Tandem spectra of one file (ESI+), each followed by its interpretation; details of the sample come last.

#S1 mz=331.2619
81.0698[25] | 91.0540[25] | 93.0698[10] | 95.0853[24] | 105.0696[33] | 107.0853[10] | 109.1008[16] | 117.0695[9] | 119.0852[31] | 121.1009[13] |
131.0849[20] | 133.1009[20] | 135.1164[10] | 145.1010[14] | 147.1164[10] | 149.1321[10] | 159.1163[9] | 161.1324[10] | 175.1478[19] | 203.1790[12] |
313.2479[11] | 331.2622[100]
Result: Ion formula C22H35O2+; adduct and structure open. RT = 5.7 min.
Annotated peaks: 81.0698 = C6H9+; 91.0540 = C7H7+; 93.0698 = C7H9+; 95.0853 = C7H11+; 105.0696 = C8H9+; 107.0853 = C8H11+; 109.1008 = C8H13+; 117.0695 = C9H9+; 119.0852 = C9H11+; 121.1009 = C9H13+; 131.0849 = C10H11+; 133.1009 = C10H13+; 135.1164 = C10H15+; 145.1010 = C11H13+; 147.1164 = C11H15+; 149.1321 = C11H17+; 159.1163 = C12H15+; 161.1324 = C12H17+; 175.1478 = C13H19+; 203.1790 = C15H23+; 331.2622 = C22H35O2+ precursor

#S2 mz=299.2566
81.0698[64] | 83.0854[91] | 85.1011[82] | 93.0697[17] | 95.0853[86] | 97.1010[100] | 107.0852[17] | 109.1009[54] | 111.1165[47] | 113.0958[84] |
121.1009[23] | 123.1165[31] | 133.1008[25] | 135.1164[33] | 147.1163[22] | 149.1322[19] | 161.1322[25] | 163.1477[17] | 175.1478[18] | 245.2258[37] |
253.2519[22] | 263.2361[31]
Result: No confident match or formula. RT = 5.7 min

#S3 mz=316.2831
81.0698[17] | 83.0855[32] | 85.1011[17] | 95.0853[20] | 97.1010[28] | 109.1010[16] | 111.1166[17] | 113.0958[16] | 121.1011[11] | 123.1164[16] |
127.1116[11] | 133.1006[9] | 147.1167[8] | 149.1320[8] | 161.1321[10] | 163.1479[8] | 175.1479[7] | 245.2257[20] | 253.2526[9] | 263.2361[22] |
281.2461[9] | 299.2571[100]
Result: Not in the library, but it fragments like Heptadecanoyl Ethanolamide (CCCCCCCCCCCCCCCCC(=O)NCCO) offset by +1.9793 = +O -CH2. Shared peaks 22, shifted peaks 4. So [M+H]+ of C18H37NO3. Treat the relationship as a lead only. RT = 5.8 min.
Annotated peaks: 81.0698 = C6H9+; 83.0855 = C6H11+; 85.1011 = C6H13+; 95.0853 = C7H11+; 97.1010 = C7H13+; 109.1010 = C8H13+; 111.1166 = C8H15+; 113.0958 = C7H13O+; 121.1011 = C9H13+; 123.1164 = C9H15+; 127.1116 = C8H15O+; 147.1167 = C11H15+; 149.1320 = C11H17+; 163.1479 = C12H19+; 245.2257 = C18H29+ (H9NO3 lost); 253.2526 = C17H33O+ (CH5NO2 lost); 263.2361 = C18H31O+ (2 H2O + NH3 lost); 281.2461 = C18H33O2+ (H2O + NH3 lost); 299.2571 = C18H35O3+ (NH3 lost)

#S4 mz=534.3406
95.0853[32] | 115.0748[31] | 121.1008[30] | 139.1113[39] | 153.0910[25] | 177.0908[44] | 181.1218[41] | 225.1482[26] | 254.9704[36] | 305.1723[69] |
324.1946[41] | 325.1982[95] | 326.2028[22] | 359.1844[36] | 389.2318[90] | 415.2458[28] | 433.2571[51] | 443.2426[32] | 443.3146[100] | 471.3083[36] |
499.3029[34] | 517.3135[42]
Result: C30H48NO7+; most likely C30H44O7 as [M+NH4]+. No structure assigned. RT = 5.8 min.
Annotated peaks: 95.0853 = C7H11+; 115.0748 = C6H11O2+; 121.1008 = C9H13+; 139.1113 = C9H15O+; 153.0910 = C9H13O2+; 177.0908 = C11H13O2+; 181.1218 = C11H17O2+; 225.1482 = C13H21O3+; 359.1844 = C21H27O5+; 389.2318 = C23H33O5+; 415.2458 = C25H35O5+; 433.2571 = C25H37O6+; 443.3146 = C28H43O4+ (C2H5NO3 lost); 471.3083 = C29H43O5+ (CH5NO2 lost); 499.3029 = C30H43O6+ (H2O + NH3 lost); 517.3135 = C30H45O7+ (NH3 lost)

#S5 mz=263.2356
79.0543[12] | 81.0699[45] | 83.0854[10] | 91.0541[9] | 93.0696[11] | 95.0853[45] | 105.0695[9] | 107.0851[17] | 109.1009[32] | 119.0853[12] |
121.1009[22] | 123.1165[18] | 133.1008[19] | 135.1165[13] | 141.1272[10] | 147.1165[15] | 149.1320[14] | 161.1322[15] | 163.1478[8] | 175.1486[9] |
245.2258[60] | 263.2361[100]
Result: Ion formula C18H31O+; adduct and structure open. Likely class: Fatty Acyls. RT = 5.8 min.
Annotated peaks: 79.0543 = C6H7+; 81.0699 = C6H9+; 83.0854 = C6H11+; 91.0541 = C7H7+; 93.0696 = C7H9+; 95.0853 = C7H11+; 105.0695 = C8H9+; 107.0851 = C8H11+; 109.1009 = C8H13+; 119.0853 = C9H11+; 121.1009 = C9H13+; 123.1165 = C9H15+; 133.1008 = C10H13+; 135.1165 = C10H15+; 141.1272 = C9H17O+; 147.1165 = C11H15+; 149.1320 = C11H17+; 161.1322 = C12H17+; 163.1478 = C12H19+; 175.1486 = C13H19+ (C5H12O lost); 245.2258 = C18H29+ (H2O lost); 263.2361 = C18H31O+ precursor

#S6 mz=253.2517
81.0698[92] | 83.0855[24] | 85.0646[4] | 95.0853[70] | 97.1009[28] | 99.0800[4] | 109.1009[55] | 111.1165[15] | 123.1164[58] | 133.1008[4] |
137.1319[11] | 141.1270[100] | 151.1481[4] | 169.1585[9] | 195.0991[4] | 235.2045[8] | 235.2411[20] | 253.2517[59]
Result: Ion formula C17H33O+; adduct and structure open. RT = 5.8 min.
Annotated peaks: 81.0698 = C6H9+; 83.0855 = C6H11+; 85.0646 = C5H9O+; 95.0853 = C7H11+; 97.1009 = C7H13+; 99.0800 = C6H11O+; 109.1009 = C8H13+; 111.1165 = C8H15+; 123.1164 = C9H15+; 137.1319 = C10H17+; 141.1270 = C9H17O+; 151.1481 = C11H19+; 169.1585 = C11H21O+ (C6H12 lost); 235.2411 = C17H31+ (H2O lost); 253.2517 = C17H33O+ precursor

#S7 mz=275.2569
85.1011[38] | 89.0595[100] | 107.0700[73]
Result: Ion formula C16H35O3+; adduct and structure open. Likely class: Organooxygen compounds. RT = 5.8 min.
Annotated peaks: 85.1011 = C6H13+; 107.0700 = C4H11O3+

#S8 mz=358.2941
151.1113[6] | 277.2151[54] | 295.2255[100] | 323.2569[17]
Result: Ion formula C20H40NO4+; adduct and structure open. Likely class: Fatty Acyls. RT = 5.9 min.
Annotated peaks: 151.1113 = C10H15O+; 277.2151 = C18H29O2+ (C2H11NO2 lost); 295.2255 = C18H31O3+ (C2H9NO lost); 323.2569 = C20H35O3+ (H2O + NH3 lost)

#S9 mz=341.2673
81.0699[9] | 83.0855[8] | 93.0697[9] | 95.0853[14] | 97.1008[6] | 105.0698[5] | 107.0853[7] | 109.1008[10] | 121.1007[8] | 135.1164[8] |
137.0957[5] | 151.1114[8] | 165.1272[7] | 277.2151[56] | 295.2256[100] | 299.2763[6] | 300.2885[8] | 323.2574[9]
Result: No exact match. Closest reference: FA 18:2 ethyl ester ([M+H]+ 309.2788), shifted by +31.9898 (+O2). 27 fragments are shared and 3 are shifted. So [M+H]+ of C20H36O4. Most simply two more oxygens, position undetermined. The scaffold is a hypothesis. RT = 5.9 min.
Annotated peaks: 81.0699 = C6H9+; 83.0855 = C6H11+; 93.0697 = C7H9+; 95.0853 = C7H11+; 97.1008 = C7H13+; 105.0698 = C8H9+; 107.0853 = C8H11+; 109.1008 = C8H13+; 121.1007 = C9H13+; 135.1164 = C10H15+; 137.0957 = C9H13O+; 165.1272 = C11H17O+; 277.2151 = C18H29O2+ (C2H8O2 lost); 295.2256 = C18H31O3+ (C2H6O lost)

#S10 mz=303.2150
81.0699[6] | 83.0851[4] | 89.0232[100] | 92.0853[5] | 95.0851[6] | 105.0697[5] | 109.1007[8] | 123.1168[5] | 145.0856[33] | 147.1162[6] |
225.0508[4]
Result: C16H31O5+; most likely C16H30O5 as [M+H]+. No structure assigned. RT = 5.9 min.
Annotated peaks: 81.0699 = C6H9+; 83.0851 = C6H11+; 89.0232 = C3H5O3+; 95.0851 = C7H11+; 105.0697 = C8H9+; 109.1007 = C8H13+; 123.1168 = C9H15+; 145.0856 = C7H13O3+; 147.1162 = C11H15+

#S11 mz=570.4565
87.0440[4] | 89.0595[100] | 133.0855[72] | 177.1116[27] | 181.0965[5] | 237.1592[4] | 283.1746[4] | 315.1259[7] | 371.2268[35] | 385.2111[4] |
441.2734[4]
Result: C29H64NO9+; most likely C29H60O9 as [M+NH4]+. No structure assigned. Likely class: Organooxygen compounds. RT = 6.0 min.
Annotated peaks: 87.0440 = C4H7O2+; 89.0595 = C4H9O2+; 133.0855 = C6H13O3+; 177.1116 = C8H17O4+; 283.1746 = C12H27O7+; 371.2268 = C16H35O9+
Ranked candidates for C29H60O9 [M+NH4]+: CCCCCCCCCCCC(C)OCCOCCOCCOCCOCCOCCOCCOCCO: 26%; CCCCCCCCCCCCCOCCOCCOCCOCCOCCOCCOCCOCCO: 14%; CCCCCCCCCCC(CC)OCCOCCOCCOCCOCCOCCOCCOCCO (in silico): 4%; CCCCCCC(CCCCCC)OCCOCCOCCOCCOCCOCCOCCOCCO (in silico): 3%; not listed: 53%

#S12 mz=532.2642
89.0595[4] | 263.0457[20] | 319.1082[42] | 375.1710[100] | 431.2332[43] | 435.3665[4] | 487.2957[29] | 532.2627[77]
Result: Unknown. RT = 6.1 min

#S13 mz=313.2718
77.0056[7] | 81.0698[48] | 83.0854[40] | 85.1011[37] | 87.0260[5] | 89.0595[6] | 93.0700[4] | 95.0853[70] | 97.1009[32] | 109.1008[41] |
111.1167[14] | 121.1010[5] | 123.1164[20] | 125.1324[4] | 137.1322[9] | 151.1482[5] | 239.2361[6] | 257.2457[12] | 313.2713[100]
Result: Ion formula C19H37O3+; adduct and structure open. Likely class: Glycerolipids. RT = 6.3 min.
Annotated peaks: 81.0698 = C6H9+; 83.0854 = C6H11+; 85.1011 = C6H13+; 93.0700 = C7H9+; 95.0853 = C7H11+; 97.1009 = C7H13+; 109.1008 = C8H13+; 111.1167 = C8H15+; 121.1010 = C9H13+; 123.1164 = C9H15+; 125.1324 = C9H17+; 137.1322 = C10H17+; 151.1482 = C11H19+; 239.2361 = C16H31O+ (C3H6O2 lost); 313.2713 = C19H37O3+ precursor

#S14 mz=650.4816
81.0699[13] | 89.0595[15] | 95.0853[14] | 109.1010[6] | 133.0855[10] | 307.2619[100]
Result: C34H68NO10+; most likely C34H64O10 as [M+NH4]+. No structure assigned. Likely class: Fatty Acyls. RT = 6.4 min.
Annotated peaks: 81.0699 = C6H9+; 95.0853 = C7H11+; 109.1010 = C8H13+; 307.2619 = C20H35O2+
Ranked candidates for C34H64O10 [M+NH4]+: CCCCCC=CCC=CCCCCCCCC(=O)OCCOCCOCCOCCOCCOCCOCCOCCO (in silico): 19%; not listed: 81%

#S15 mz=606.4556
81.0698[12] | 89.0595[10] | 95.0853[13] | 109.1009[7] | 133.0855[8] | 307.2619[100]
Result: C32H64NO9+; most likely C32H60O9 as [M+NH4]+. No structure assigned. Likely class: Fatty Acyls. RT = 6.4 min.
Annotated peaks: 81.0698 = C6H9+; 95.0853 = C7H11+; 109.1009 = C8H13+; 307.2619 = C20H35O2+
Ranked candidates for C32H60O9 [M+NH4]+: CCCCCC=CCC=CCCCCCCCC(=O)OCCOCCOCCOCCOCCOCCOCCO (in silico): 18%; not listed: 82%

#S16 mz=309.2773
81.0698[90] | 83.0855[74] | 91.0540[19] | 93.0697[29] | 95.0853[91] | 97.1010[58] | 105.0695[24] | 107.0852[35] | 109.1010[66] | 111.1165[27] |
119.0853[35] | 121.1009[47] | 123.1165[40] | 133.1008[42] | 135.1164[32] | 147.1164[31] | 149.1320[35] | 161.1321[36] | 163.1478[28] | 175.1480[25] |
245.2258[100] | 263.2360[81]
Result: Lipid FA 18:2 ethyl ester (C20H36O2, [M+H]+), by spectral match. Belongs to fatty acid ester. RT = 6.4 min.
Annotated peaks: 81.0698 = C6H9+; 83.0855 = C6H11+; 91.0540 = C7H7+; 93.0697 = C7H9+; 95.0853 = C7H11+; 97.1010 = C7H13+; 105.0695 = C8H9+; 107.0852 = C8H11+; 109.1010 = C8H13+; 111.1165 = C8H15+; 119.0853 = C9H11+; 121.1009 = C9H13+; 123.1165 = C9H15+; 133.1008 = C10H13+; 135.1164 = C10H15+; 147.1164 = C11H15+; 149.1320 = C11H17+; 161.1321 = C12H17+; 163.1478 = C12H19+; 245.2258 = C18H29+ (C2H8O2 lost); 263.2360 = C18H31O+ (C2H6O lost)

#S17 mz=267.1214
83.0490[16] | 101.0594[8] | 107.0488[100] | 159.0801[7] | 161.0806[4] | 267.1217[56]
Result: Ion formula C14H19O5+; adduct and structure open. RT = 6.4 min.
Annotated peaks: 83.0490 = C5H7O+; 101.0594 = C5H9O2+; 107.0488 = C7H7O+; 159.0801 = C11H11O+; 161.0806 = C7H13O4+; 267.1217 = C14H19O5+ precursor

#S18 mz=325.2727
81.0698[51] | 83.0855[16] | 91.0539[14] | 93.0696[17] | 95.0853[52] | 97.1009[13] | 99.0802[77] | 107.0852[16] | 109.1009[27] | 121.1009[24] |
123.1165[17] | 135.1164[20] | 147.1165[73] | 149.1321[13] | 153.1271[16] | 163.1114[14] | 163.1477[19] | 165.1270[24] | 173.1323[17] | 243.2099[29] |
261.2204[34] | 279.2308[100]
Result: Ion formula C20H37O3+; adduct and structure open. Likely class: Fatty Acyls. RT = 6.5 min.
Annotated peaks: 81.0698 = C6H9+; 83.0855 = C6H11+; 91.0539 = C7H7+; 93.0696 = C7H9+; 95.0853 = C7H11+; 97.1009 = C7H13+; 99.0802 = C6H11O+; 107.0852 = C8H11+; 109.1009 = C8H13+; 121.1009 = C9H13+; 123.1165 = C9H15+; 135.1164 = C10H15+; 147.1165 = C11H15+; 149.1321 = C11H17+; 153.1271 = C10H17O+; 163.1114 = C11H15O+; 163.1477 = C12H19+; 165.1270 = C11H17O+; 173.1323 = C13H17+; 243.2099 = C18H27+ (C2H10O3 lost); 261.2204 = C18H29O+ (C2H8O2 lost); 279.2308 = C18H31O2+ (C2H6O lost)

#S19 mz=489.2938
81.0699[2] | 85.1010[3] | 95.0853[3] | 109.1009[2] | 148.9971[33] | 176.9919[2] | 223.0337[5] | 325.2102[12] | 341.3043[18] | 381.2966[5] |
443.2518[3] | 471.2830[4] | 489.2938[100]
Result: C23H47NaO7P+; most likely C23H47O7P as [M+Na]+. No structure assigned. Likely class: Glycerophospholipids. RT = 6.7 min.
Annotated peaks: 81.0699 = C6H9+; 85.1010 = C6H13+; 95.0853 = C7H11+; 109.1009 = C8H13+; 148.9971 = C2H7NaO4P+; 176.9919 = C3H7NaO5P+; 223.0337 = C5H13NaO6P+; 341.3043 = C21H41O3+; 381.2966 = C21H42NaO4+; 443.2518 = C21H41NaO6P+ (C2H6O lost); 471.2830 = C23H45NaO6P+ (H2O lost); 489.2938 = C23H47NaO7P+ precursor
Ranked candidates for C23H47O7P [M+Na]+: CCCCCCCCCCCCCCCCCC(=O)OCC(O)COP(=O)(O)OCC (in silico): 15%; CCCCCCCCCCCCCCCCCC(=O)OCC(O)COP(=O)(OC)OC (in silico): 3%; not listed: 82%

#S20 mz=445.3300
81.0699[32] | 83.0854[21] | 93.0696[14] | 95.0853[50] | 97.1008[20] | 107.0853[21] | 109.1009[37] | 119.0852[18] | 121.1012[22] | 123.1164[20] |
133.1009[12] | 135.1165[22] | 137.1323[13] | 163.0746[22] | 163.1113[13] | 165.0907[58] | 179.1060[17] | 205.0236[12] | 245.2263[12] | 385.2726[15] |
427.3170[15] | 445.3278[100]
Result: Ion formula C28H45O4+; adduct and structure open. RT = 6.7 min.
Annotated peaks: 81.0699 = C6H9+; 83.0854 = C6H11+; 93.0696 = C7H9+; 95.0853 = C7H11+; 97.1008 = C7H13+; 107.0853 = C8H11+; 109.1009 = C8H13+; 119.0852 = C9H11+; 121.1012 = C9H13+; 123.1164 = C9H15+; 133.1009 = C10H13+; 135.1165 = C10H15+; 137.1323 = C10H17+; 163.0746 = C10H11O2+; 163.1113 = C11H15O+; 165.0907 = C10H13O2+; 179.1060 = C11H15O2+; 245.2263 = C18H29+; 385.2726 = C25H37O3+ (C3H8O lost); 445.3278 = C28H45O4+ precursor

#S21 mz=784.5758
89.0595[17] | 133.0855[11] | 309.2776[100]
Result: C40H82NO13+; most likely C40H78O13 as [M+NH4]+. No structure assigned. RT = 6.7 min.
Annotated peaks: 89.0595 = C4H9O2+; 133.0855 = C6H13O3+; 309.2776 = C20H37O2+
Ranked candidates for C40H78O13 [M+NH4]+: CCCCCCCCC=CCCCCCCCC(=O)OCCOCCOCCOCCOCCOCCOCCOCCOCCOCCOCCO (in silico): 20%; not listed: 80%

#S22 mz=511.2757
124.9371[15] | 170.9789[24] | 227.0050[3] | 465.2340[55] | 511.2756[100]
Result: Unknown. RT = 6.7 min

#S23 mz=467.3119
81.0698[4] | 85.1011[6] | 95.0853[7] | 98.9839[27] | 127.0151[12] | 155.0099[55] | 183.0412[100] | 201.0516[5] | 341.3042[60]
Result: C23H48O7P+; most likely C23H47O7P as [M+H]+. No structure assigned. Likely class: Glycerophospholipids. RT = 6.7 min.
Annotated peaks: 81.0698 = C6H9+; 85.1011 = C6H13+; 95.0853 = C7H11+; 98.9839 = H4O4P+; 127.0151 = C2H8O4P+; 155.0099 = C3H8O5P+; 183.0412 = C5H12O5P+; 201.0516 = C5H14O6P+; 341.3042 = C21H41O3+
Ranked candidates for C23H47O7P [M+H]+: CCCCCCCCCCCCCCCCCC(=O)OCC(O)COP(=O)(O)OCC (in silico): 20%; not listed: 80%

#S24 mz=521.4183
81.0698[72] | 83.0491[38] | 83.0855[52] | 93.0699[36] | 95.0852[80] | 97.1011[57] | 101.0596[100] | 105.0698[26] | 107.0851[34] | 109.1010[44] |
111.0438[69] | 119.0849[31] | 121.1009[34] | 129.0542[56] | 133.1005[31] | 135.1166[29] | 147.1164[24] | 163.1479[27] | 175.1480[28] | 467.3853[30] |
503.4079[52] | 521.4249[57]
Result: Unassigned. RT = 6.7 min

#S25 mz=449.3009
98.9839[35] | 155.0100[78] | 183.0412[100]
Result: Ion formula C23H46O6P+; adduct and structure open. This ion alone may not settle the call. RT = 6.8 min.
Annotated peaks: 98.9839 = H4O4P+; 155.0100 = C3H8O5P+; 183.0412 = C5H12O5P+

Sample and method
Sample origin: Homo sapiens
Acquired on: Q Exactive
Study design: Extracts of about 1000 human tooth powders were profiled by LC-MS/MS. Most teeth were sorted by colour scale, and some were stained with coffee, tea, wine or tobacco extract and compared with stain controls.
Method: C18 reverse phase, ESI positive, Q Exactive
Clinical group: no disease reported
Extract: methanol-water (1:1)
Material: tooth powder
Dataset: phase2 1000 teeth
